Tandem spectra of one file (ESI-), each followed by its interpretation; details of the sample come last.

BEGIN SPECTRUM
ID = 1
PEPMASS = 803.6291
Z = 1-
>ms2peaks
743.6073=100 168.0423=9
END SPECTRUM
[M+HCOO]- of SM 38:1;O2, C43H87N2O6P. Eluted at 648 s. Energy setting: 25.
Annotated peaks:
168.0423: C4H11NO4P-
743.6073: C42H84N2O6P- loss of C2H4O2

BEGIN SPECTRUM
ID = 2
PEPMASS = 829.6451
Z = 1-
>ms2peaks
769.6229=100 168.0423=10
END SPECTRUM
[M+HCOO]- of SM 40:2;O2, C45H89N2O6P. Eluted at 648 s. Energy setting: 25.
Annotated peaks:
168.0423: C4H11NO4P-
769.6229: C44H86N2O6P- loss of C2H4O2

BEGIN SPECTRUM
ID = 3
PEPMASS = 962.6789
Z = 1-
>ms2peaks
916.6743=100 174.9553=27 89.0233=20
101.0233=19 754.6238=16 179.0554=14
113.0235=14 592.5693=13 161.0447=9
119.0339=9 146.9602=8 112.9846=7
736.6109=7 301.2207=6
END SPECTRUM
Ion formula C51H96NO15-; adduct and structure open. Eluted at 650 s. Energy setting: 25.
Annotated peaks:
113.0235: C5H5O3-
119.0339: C4H7O4-
161.0447: C6H9O5-
179.0554: C6H11O6-
736.6109: C44H82NO7-
916.6743: C50H94NO13- loss of CH2O2

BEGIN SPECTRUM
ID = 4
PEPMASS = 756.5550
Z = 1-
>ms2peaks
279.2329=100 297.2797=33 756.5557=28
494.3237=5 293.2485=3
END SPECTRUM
Lipid: PE 18:2_19:0 (C42H80NO8P, [M-H]-). Eluted at 651 s. Energy setting: 25.
Annotated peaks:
279.2329: C18H31O2-
297.2797: C19H37O2-
494.3237: C24H49NO7P-
756.5557: precursor

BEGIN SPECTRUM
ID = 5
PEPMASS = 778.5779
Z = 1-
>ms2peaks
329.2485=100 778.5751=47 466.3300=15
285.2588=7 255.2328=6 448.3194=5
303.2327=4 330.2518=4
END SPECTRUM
Likely formula C45H82NO7P ([M-H]-, ion C45H81NO7P-). Eluted at 652 s. Energy setting: 25.
Annotated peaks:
255.2328: C16H31O2-
285.2588: C21H33-
329.2485: C22H33O2-
448.3194: C23H47NO5P-
466.3300: C23H49NO6P-
778.5751: precursor

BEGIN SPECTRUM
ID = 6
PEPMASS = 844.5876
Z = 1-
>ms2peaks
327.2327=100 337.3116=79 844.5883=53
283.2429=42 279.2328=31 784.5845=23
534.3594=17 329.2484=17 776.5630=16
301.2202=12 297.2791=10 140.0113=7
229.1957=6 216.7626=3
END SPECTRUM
Lipid: PE 22:1_22:6 (C49H84NO8P, [M-H]-). Eluted at 653 s. Energy setting: 25.
Annotated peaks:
140.0113: C2H7NO4P-
229.1957: C17H25-
279.2328: C18H31O2-
283.2429: C21H31-
297.2791: C19H37O2-
327.2327: C22H31O2-
329.2484: C22H33O2-
337.3116: C22H41O2-
534.3594: C34H48NO4-
844.5883: precursor

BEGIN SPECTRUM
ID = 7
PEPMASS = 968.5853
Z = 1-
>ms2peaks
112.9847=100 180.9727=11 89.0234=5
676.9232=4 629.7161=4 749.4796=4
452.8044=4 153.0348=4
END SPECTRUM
Ion formula C49H86F3NO12P-; adduct and structure open. This ion alone may not settle the call. Eluted at 653 s. Energy setting: 25.
Annotated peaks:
89.0234: C3H5O3-
180.9727: CH4F2O6P-

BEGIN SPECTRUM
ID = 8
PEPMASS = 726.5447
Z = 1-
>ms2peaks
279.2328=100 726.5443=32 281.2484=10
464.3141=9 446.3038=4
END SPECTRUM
Likely formula C41H78NO7P ([M-H]-, ion C41H77NO7P-). Eluted at 656 s. Energy setting: 25.
Annotated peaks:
279.2328: C18H31O2-
281.2484: C18H33O2-
446.3038: C23H45NO5P-
464.3141: C23H47NO6P-
726.5443: precursor

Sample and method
Sample origin: Mus musculus
Acquired on: Thermo Q Exactive Plus Orbitrap
Method: negative mode, reversed phase C18
Time: 3 h NAC
Genotype: wild type
Material: liver
Treatment: 24 h fasting then N-acetylcysteine
Data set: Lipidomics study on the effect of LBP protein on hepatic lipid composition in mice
